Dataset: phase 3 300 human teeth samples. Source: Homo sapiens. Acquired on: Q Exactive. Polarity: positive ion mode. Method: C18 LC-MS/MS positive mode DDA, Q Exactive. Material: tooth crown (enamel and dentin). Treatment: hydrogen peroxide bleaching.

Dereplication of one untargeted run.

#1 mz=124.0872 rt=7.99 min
56.050 6 C3H6N+ (C3H4N2 lost)
59.061 7 C2H7N2+ (C4H3N lost)
66.034 7 C4H4N+ (C2H6N2 lost)
66.995 6
68.050 12 C4H6N+ (C2H4N2 lost)
81.045 11 C4H5N2+ (C2H5N lost)
83.061 94 C4H7N2+ (C2H3N lost)
84.045 50
85.076 9 C4H9N2+ (C2HN lost)
86.905 6
97.076 7 C5H9N2+ (HCN lost)
107.061 17 C6H7N2+ (NH3 lost)
109.077 9
124.087 999 C6H10N3+ (precursor)
Annotation: Ion formula C6H10N3+; adduct and structure open. Confidence 0.96.

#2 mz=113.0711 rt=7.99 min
54.034 89 C3H4N+ (C2H5NO lost)
56.050 115 C3H6N+ (C2H3NO lost)
58.066 92 C3H8N+ (C2HNO lost)
59.061 59 C2H7N2+ (C3H2O lost)
68.050 75 C4H6N+ (CH3NO lost)
69.045 406 C3H5N2+ (C2H4O lost)
70.065 546 C4H8N+ (HNCO lost)
71.061 493 C3H7N2+ (C2H2O lost)
71.069 63
81.045 70 C4H5N2+ (CH4O lost)
85.076 254 C4H9N2+ (CO lost)
95.061 412 C5H7N2+ (H2O lost)
96.081 314
113.071 999 C5H9N2O+ (precursor)
Annotation: Ion formula C5H9N2O+; adduct and structure open. Confidence 1.00.

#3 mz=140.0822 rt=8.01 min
56.050 249 C3H6N+ (C3H4N2O lost)
59.061 809 C2H7N2+ (C4H3NO lost)
60.045 228 C2H6NO+ (C4H4N2 lost)
70.065 198 C4H8N+ (C2H2N2O lost)
83.060 221 C4H7N2+ (C2H3NO lost)
84.045 156 C4H6NO+ (C2H4N2 lost)
84.081 167 C5H10N+ (CN2O lost)
95.061 359 C5H7N2+ (CH3NO lost)
97.076 145 C5H9N2+ (HNCO lost)
99.092 162
100.051 923 C3H6N3O+ (C3H4 lost)
100.087 999
101.071 215 C4H9N2O+ (C2HN lost)
113.964 317
Annotation: Ion formula C6H10N3O+; adduct and structure open. Confidence 0.97.

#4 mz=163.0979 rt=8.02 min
59.061 102 C2H7N2+
80.948 82
81.045 69 C4H5N2+ (C4H6N2 lost)
83.024 390
83.061 156 C4H7N2+ (C4H4N2 lost)
107.061 141 C6H7N2+ (C2H4N2 lost)
122.071 166 C6H8N3+ (C2H3N lost)
123.080 86
123.092 70 C7H11N2+ (CN2 lost)
124.051 127
124.087 999 C6H10N3+ (C2HN lost)
125.071 62
125.083 109 C5H9N4+ (C3H2 lost)
148.087 241
Annotation: Ion formula C8H11N4+; adduct and structure open. Confidence 0.98.

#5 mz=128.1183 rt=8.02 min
58.066 23
59.061 250 C2H7N2+ (C4H7N lost)
60.045 100
70.066 523 C4H8N+ (C2H6N2 lost)
83.061 45 C4H7N2+ (C2H7N lost)
85.076 382 C4H9N2+ (C2H5N lost)
86.072 32
110.072 23
111.056 28
111.092 999 C6H11N2+ (NH3 lost)
128.118 122 C6H14N3+ (precursor)
Annotation: Ion formula C6H14N3+; adduct and structure open. Confidence 1.00.
Ranked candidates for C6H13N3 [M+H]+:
2-(2-methyl-4,5-dihydroimidazol-1-yl)ethanamine, CC1=NCCN1CCN 0.10
none of these 0.90

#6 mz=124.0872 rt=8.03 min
58.066 155 C3H8N+ (C3H2N2 lost)
59.061 999 C2H7N2+ (C4H3N lost)
68.050 942 C4H6N+ (C2H4N2 lost)
70.065 469 C4H8N+ (C2H2N2 lost)
81.045 257 C4H5N2+ (C2H5N lost)
82.066 245 C5H8N+ (CH2N2 lost)
83.061 236 C4H7N2+ (C2H3N lost)
84.045 449
84.064 110
84.081 201 C5H10N+ (CN2 lost)
85.076 600 C4H9N2+ (C2HN lost)
86.084 295
96.081 108
109.076 872
Annotation: Ion formula C6H10N3+; adduct and structure open. Confidence 0.94.

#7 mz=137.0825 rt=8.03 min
55.030 296 C2H3N2+ (C4H6N2 lost)
55.042 159
56.050 183 C3H6N+ (C3H3N3 lost)
68.050 133 C4H6N+ (C2H3N3 lost)
69.045 73 C3H5N2+ (C3H4N2 lost)
83.060 157 C4H7N2+ (C2H2N2 lost)
95.060 241 C5H7N2+ (CH2N2 lost)
96.056 999 C4H6N3+ (C2H3N lost)
96.068 133
97.077 104 C5H9N2+ (CN2 lost)
109.076 174
110.072 133 C5H8N3+ (HCN lost)
137.083 613 C6H9N4+ (precursor)
Annotation: Ion formula C6H9N4+; adduct and structure open. Confidence 0.99.

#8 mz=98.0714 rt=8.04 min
54.034 251 C3H4N+ (CH4N2 lost)
56.050 31
57.045 356 C2H5N2+ (C2H3N lost)
71.061 36
81.045 931 C4H5N2+ (NH3 lost)
82.048 68
82.065 39
98.071 999 C4H8N3+ (precursor)
Annotation: Ion formula C4H8N3+; adduct and structure open. Confidence 1.00.

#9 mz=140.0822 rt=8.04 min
56.050 62 C3H6N+ (C3H4N2O lost)
57.045 74 C2H5N2+ (C4H5NO lost)
58.029 342 C2H4NO+ (C4H6N2 lost)
74.097 56
81.045 106 C4H5N2+ (C2H5NO lost)
95.061 110 C5H7N2+ (CH3NO lost)
97.076 74 C5H9N2+ (HNCO lost)
98.048 68
98.071 999 C4H8N3+ (C2H2O lost)
99.056 186 C4H7N2O+ (C2H3N lost)
99.092 60
121.040 53
122.072 536 C6H8N3+ (H2O lost)
140.082 311 C6H10N3O+ (precursor)
Annotation: C6H10N3O+; most likely C6H9N3O as [M+H]+. No structure assigned. Confidence 0.84.

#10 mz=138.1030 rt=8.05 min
55.030 118 C2H3N2+ (C5H9N lost)
55.042 65
56.050 430 C3H6N+ (C4H6N2 lost)
69.045 51 C3H5N2+ (C4H7N lost)
83.061 49 C4H7N2+ (C3H5N lost)
95.061 153 C5H7N2+ (C2H5N lost)
96.056 269 C4H6N3+ (C3H6 lost)
97.076 168 C5H9N2+ (C2H3N lost)
98.047 97
98.071 196 C4H8N3+ (C3H4 lost)
121.040 88
121.076 147 C7H9N2+ (NH3 lost)
122.071 67 C6H8N3+ (CH4 lost)
138.103 999 C7H12N3+ (precursor)
Annotation: Ion formula C7H12N3+; adduct and structure open. Confidence 0.99.

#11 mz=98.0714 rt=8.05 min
54.034 260 C3H4N+ (CH4N2 lost)
57.045 332 C2H5N2+ (C2H3N lost)
71.061 24
81.045 922 C4H5N2+ (NH3 lost)
98.071 999 C4H8N3+ (precursor)
Annotation: Ion formula C4H8N3+; adduct and structure open. Confidence 1.00.

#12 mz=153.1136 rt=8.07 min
70.066 275 C4H8N+ (C3H5N3 lost)
71.061 123 C3H7N2+ (C4H6N2 lost)
85.040 89
85.076 170 C4H9N2+ (C3H4N2 lost)
95.061 132 C5H7N2+ (C2H6N2 lost)
109.076 68 C6H9N2+ (CH4N2 lost)
110.072 402 C5H8N3+ (C2H5N lost)
111.067 86 C4H7N4+ (C3H6 lost)
111.080 163
111.092 400 C6H11N2+ (CH2N2 lost)
112.051 239
112.087 999 C5H10N3+ (C2H3N lost)
136.087 275 C7H10N3+ (NH3 lost)
153.114 716 C7H13N4+ (precursor)
Annotation: Ion formula C7H13N4+; adduct and structure open. Confidence 0.98.

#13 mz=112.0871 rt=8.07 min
54.034 31 C3H4N+ (C2H6N2 lost)
56.050 35 C3H6N+ (C2H4N2 lost)
58.066 36 C3H8N+ (C2H2N2 lost)
68.050 55 C4H6N+ (CH4N2 lost)
69.045 73 C3H5N2+ (C2H5N lost)
70.065 162 C4H8N+ (CH2N2 lost)
71.061 145 C3H7N2+ (C2H3N lost)
78.083 25
83.061 29 C4H7N2+ (CH3N lost)
85.076 83 C4H9N2+ (HCN lost)
95.060 77 C5H7N2+ (NH3 lost)
108.871 24
110.072 32
112.087 999 C5H10N3+ (precursor)
Annotation: Ion formula C5H10N3+; adduct and structure open. Confidence 1.00.

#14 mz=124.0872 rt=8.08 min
59.061 8 C2H7N2+ (C4H3N lost)
68.050 9 C4H6N+ (C2H4N2 lost)
81.045 8 C4H5N2+ (C2H5N lost)
83.061 76 C4H7N2+ (C2H3N lost)
84.045 44
85.076 5 C4H9N2+ (C2HN lost)
107.061 19 C6H7N2+ (NH3 lost)
109.076 9
124.087 999 C6H10N3+ (precursor)
Annotation: Ion formula C6H10N3+; adduct and structure open. Confidence 0.96.

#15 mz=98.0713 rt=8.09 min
54.034 287 C3H4N+ (CH4N2 lost)
56.050 32
57.045 385 C2H5N2+ (C2H3N lost)
71.061 39
81.045 986 C4H5N2+ (NH3 lost)
82.048 79
82.065 38
98.071 999 C4H8N3+ (precursor)
Annotation: Ion formula C4H8N3+; adduct and structure open. Confidence 1.00.

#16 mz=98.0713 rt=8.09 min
54.034 133 C3H4N+ (CH4N2 lost)
55.038 228
55.055 138
56.050 492 C3H6N+ (CH2N2 lost)
57.045 308 C2H5N2+ (C2H3N lost)
58.029 129
58.049 222
58.053 470
59.061 999 C2H7N2+ (C2HN lost)
72.069 410
81.045 151 C4H5N2+ (NH3 lost)
82.042 167
82.048 949
82.065 472
Annotation: Ion formula C4H8N3+; adduct and structure open. Confidence 0.92.

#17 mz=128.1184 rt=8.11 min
59.061 243 C2H7N2+ (C4H7N lost)
60.045 116
70.066 625 C4H8N+ (C2H6N2 lost)
83.061 54 C4H7N2+ (C2H7N lost)
85.076 383 C4H9N2+ (C2H5N lost)
94.065 22
111.092 999 C6H11N2+ (NH3 lost)
112.095 25
128.118 157 C6H14N3+ (precursor)
Annotation: Ion formula C6H14N3+; adduct and structure open. Confidence 1.00.
Ranked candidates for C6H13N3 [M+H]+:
2-(2-methyl-4,5-dihydroimidazol-1-yl)ethanamine, CC1=NCCN1CCN 0.10
none of these 0.90

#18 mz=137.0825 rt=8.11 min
54.034 56 C3H4N+ (C3H5N3 lost)
56.050 372 C3H6N+ (C3H3N3 lost)
57.045 117 C2H5N2+ (C4H4N2 lost)
81.045 170 C4H5N2+ (C2H4N2 lost)
95.061 104 C5H7N2+ (CH2N2 lost)
96.056 79 C4H6N3+ (C2H3N lost)
97.064 60
97.076 232 C5H9N2+ (CN2 lost)
98.048 273
98.071 999 C4H8N3+ (C2HN lost)
99.056 95
121.040 77
121.076 126
122.072 424
Annotation: Ion formula C6H9N4+; adduct and structure open. Confidence 0.99.

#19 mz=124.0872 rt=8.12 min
56.050 105 C3H6N+ (C3H4N2 lost)
58.066 179 C3H8N+ (C3H2N2 lost)
59.061 999 C2H7N2+ (C4H3N lost)
68.050 967 C4H6N+ (C2H4N2 lost)
70.066 321 C4H8N+ (C2H2N2 lost)
81.045 152 C4H5N2+ (C2H5N lost)
82.065 271 C5H8N+ (CH2N2 lost)
83.061 268 C4H7N2+ (C2H3N lost)
84.045 369
84.056 146 C3H6N3+ (C3H4 lost)
84.081 136 C5H10N+ (CN2 lost)
85.076 626 C4H9N2+ (C2HN lost)
86.084 122
109.076 718
Annotation: Ion formula C6H10N3+; adduct and structure open. Confidence 0.94.

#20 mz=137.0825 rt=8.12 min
54.034 98 C3H4N+ (C3H5N3 lost)
55.030 284 C2H3N2+ (C4H6N2 lost)
55.042 193
56.050 217 C3H6N+ (C3H3N3 lost)
68.050 135 C4H6N+ (C2H3N3 lost)
69.045 186 C3H5N2+ (C3H4N2 lost)
79.029 115 C4H3N2+ (C2H6N2 lost)
83.061 174 C4H7N2+ (C2H2N2 lost)
95.060 210 C5H7N2+ (CH2N2 lost)
95.086 104
96.056 999 C4H6N3+ (C2H3N lost)
109.076 193
110.072 186 C5H8N3+ (HCN lost)
137.083 529 C6H9N4+ (precursor)
Annotation: Ion formula C6H9N4+; adduct and structure open. Confidence 0.99.

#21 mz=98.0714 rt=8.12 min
54.034 313 C3H4N+ (CH4N2 lost)
56.050 26
57.045 372 C2H5N2+ (C2H3N lost)
71.061 31
81.045 990 C4H5N2+ (NH3 lost)
82.048 73
82.065 33
98.071 999 C4H8N3+ (precursor)
Annotation: Ion formula C4H8N3+; adduct and structure open. Confidence 1.00.

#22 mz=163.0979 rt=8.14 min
59.061 84 C2H7N2+
80.948 97
81.045 75 C4H5N2+ (C4H6N2 lost)
83.024 445
83.056 72
83.061 241 C4H7N2+ (C4H4N2 lost)
107.061 174 C6H7N2+ (C2H4N2 lost)
111.092 73
122.072 230 C6H8N3+ (C2H3N lost)
123.092 76 C7H11N2+ (CN2 lost)
124.051 155
124.087 999 C6H10N3+ (C2HN lost)
125.082 160 C5H9N4+ (C3H2 lost)
148.087 276
Annotation: Ion formula C8H11N4+; adduct and structure open. Confidence 0.98.

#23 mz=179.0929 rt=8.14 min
56.014 39
68.050 44 C4H6N+
95.061 186 C5H7N2+ (C3H4N2O lost)
96.056 86 C4H6N3+ (C4H5NO lost)
97.039 64 C4H5N2O+ (C4H6N2 lost)
110.071 132 C5H8N3+ (C3H3NO lost)
120.056 73 C6H6N3+ (C2H5NO lost)
136.087 227 C7H10N3+ (HNCO lost)
137.083 999 C6H9N4+ (C2H2O lost)
138.102 72
151.098 49 C7H11N4+ (CO lost)
161.082 181 C8H9N4+ (H2O lost)
161.095 68
179.093 271 C8H11N4O+ (precursor)
Annotation: C8H11N4O+; most likely C8H10N4O as [M+H]+. No structure assigned. Confidence 0.83.
Ranked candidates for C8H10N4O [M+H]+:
N-[(Z)-1-pyrazin-2-ylethylideneamino]acetamide, CC(=O)NN=C(C)c1cnccn1 0.11
none of these 0.89

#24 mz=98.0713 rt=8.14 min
54.034 305 C3H4N+ (CH4N2 lost)
57.045 341 C2H5N2+ (C2H3N lost)
71.061 35
81.045 999 C4H5N2+ (NH3 lost)
98.071 904 C4H8N3+ (precursor)
Annotation: Ion formula C4H8N3+; adduct and structure open. Confidence 1.00.

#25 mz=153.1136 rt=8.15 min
70.040 66
70.065 220 C4H8N+ (C3H5N3 lost)
71.061 80 C3H7N2+ (C4H6N2 lost)
85.076 144 C4H9N2+ (C3H4N2 lost)
95.060 160 C5H7N2+ (C2H6N2 lost)
109.076 72 C6H9N2+ (CH4N2 lost)
110.072 366 C5H8N3+ (C2H5N lost)
111.067 109 C4H7N4+ (C3H6 lost)
111.080 164
111.092 355 C6H11N2+ (CH2N2 lost)
112.051 230
112.087 999 C5H10N3+ (C2H3N lost)
136.087 248 C7H10N3+ (NH3 lost)
153.114 655 C7H13N4+ (precursor)
Annotation: Ion formula C7H13N4+; adduct and structure open. Confidence 0.98.

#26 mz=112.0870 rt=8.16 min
56.050 23 C3H6N+ (C2H4N2 lost)
58.053 23
58.066 28 C3H8N+ (C2H2N2 lost)
59.061 20 C2H7N2+ (C3H3N lost)
68.050 43 C4H6N+ (CH4N2 lost)
69.045 51 C3H5N2+ (C2H5N lost)
70.065 165 C4H8N+ (CH2N2 lost)
71.061 182 C3H7N2+ (C2H3N lost)
85.076 78 C4H9N2+ (HCN lost)
86.979 27
94.065 24
95.060 80 C5H7N2+ (NH3 lost)
97.076 30
112.087 999 C5H10N3+ (precursor)
Annotation: Ion formula C5H10N3+; adduct and structure open. Confidence 1.00.

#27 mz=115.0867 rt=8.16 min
55.055 64 C4H7+ (CH4N2O lost)
56.050 263 C3H6N+ (C2H5NO lost)
57.034 38
59.061 62 C2H7N2+ (C3H4O lost)
67.029 65 C3H3N2+ (C2H8O lost)
70.066 151 C4H8N+ (CH3NO lost)
72.081 258 C4H10N+ (HNCO lost)
73.076 999 C3H9N2+ (C2H2O lost)
74.060 85 C3H8NO+ (C2H3N lost)
74.097 197
97.065 132
97.076 327 C5H9N2+ (H2O lost)
98.060 70 C5H8NO+ (NH3 lost)
115.087 145 C5H11N2O+ (precursor)
Annotation: C5H11N2O+; most likely C5H10N2O as [M+H]+. No structure assigned. Confidence 0.95.

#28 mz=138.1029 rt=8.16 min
54.034 52 C3H4N+ (C4H8N2 lost)
55.030 87 C2H3N2+ (C5H9N lost)
55.042 61
56.050 537 C3H6N+ (C4H6N2 lost)
81.045 97 C4H5N2+ (C3H7N lost)
83.061 89 C4H7N2+ (C3H5N lost)
95.060 164 C5H7N2+ (C2H5N lost)
96.056 225 C4H6N3+ (C3H6 lost)
97.076 247 C5H9N2+ (C2H3N lost)
98.048 104
98.072 156 C4H8N3+ (C3H4 lost)
121.076 185 C7H9N2+ (NH3 lost)
122.072 61 C6H8N3+ (CH4 lost)
138.103 999 C7H12N3+ (precursor)
Annotation: Ion formula C7H12N3+; adduct and structure open. Confidence 0.99.

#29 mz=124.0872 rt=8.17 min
59.061 10 C2H7N2+ (C4H3N lost)
68.050 9 C4H6N+ (C2H4N2 lost)
81.045 6 C4H5N2+ (C2H5N lost)
83.061 72 C4H7N2+ (C2H3N lost)
84.045 42
85.076 5 C4H9N2+ (C2HN lost)
107.060 18 C6H7N2+ (NH3 lost)
124.087 999 C6H10N3+ (precursor)
Annotation: Ion formula C6H10N3+; adduct and structure open. Confidence 0.96.

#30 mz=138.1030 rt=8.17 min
56.050 99 C3H6N+ (C4H6N2 lost)
57.045 69 C2H5N2+ (C5H7N lost)
58.029 370
58.066 48 C3H8N+ (C4H4N2 lost)
74.097 50
81.045 98 C4H5N2+ (C3H7N lost)
95.061 169 C5H7N2+ (C2H5N lost)
97.076 92 C5H9N2+ (C2H3N lost)
98.071 999 C4H8N3+ (C3H4 lost)
98.097 53 C6H12N+ (CN2 lost)
99.055 190
116.972 50
122.072 457 C6H8N3+ (CH4 lost)
123.092 59
Annotation: Ion formula C7H12N3+; adduct and structure open. Confidence 0.99.

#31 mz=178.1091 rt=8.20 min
54.899 39
69.045 52 C3H5N2+
95.060 180 C5H7N2+ (C3H5N3 lost)
96.056 110 C4H6N3+ (C4H6N2 lost)
110.071 68 C5H8N3+ (C3H4N2 lost)
120.056 60 C6H6N3+ (C2H6N2 lost)
136.088 302 C7H10N3+ (CH2N2 lost)
137.083 999 C6H9N4+ (C2H3N lost)
161.083 222 C8H9N4+ (NH3 lost)
161.926 45
178.109 288 C8H12N5+ (precursor)
Annotation: Ion formula C8H12N5+; adduct and structure open. Confidence 1.00.

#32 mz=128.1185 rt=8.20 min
56.050 21
59.061 241 C2H7N2+ (C4H7N lost)
60.045 96
70.065 520 C4H8N+ (C2H6N2 lost)
83.060 54 C4H7N2+ (C2H7N lost)
84.081 34
85.076 385 C4H9N2+ (C2H5N lost)
86.071 28
111.092 999 C6H11N2+ (NH3 lost)
112.095 25
128.119 133 C6H14N3+ (precursor)
Annotation: Ion formula C6H14N3+; adduct and structure open. Confidence 1.00.
Ranked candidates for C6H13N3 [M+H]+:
2-(2-methyl-4,5-dihydroimidazol-1-yl)ethanamine, CC1=NCCN1CCN 0.10
none of these 0.90

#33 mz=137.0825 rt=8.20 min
56.050 398 C3H6N+ (C3H3N3 lost)
57.045 116 C2H5N2+ (C4H4N2 lost)
58.029 209
81.045 190 C4H5N2+ (C2H4N2 lost)
83.061 68 C4H7N2+ (C2H2N2 lost)
95.060 118 C5H7N2+ (CH2N2 lost)
97.065 69
97.076 240 C5H9N2+ (CN2 lost)
98.048 247
98.071 999 C4H8N3+ (C2HN lost)
99.055 84
121.040 93
121.076 107
122.072 579
Annotation: Ion formula C6H9N4+; adduct and structure open. Confidence 0.99.
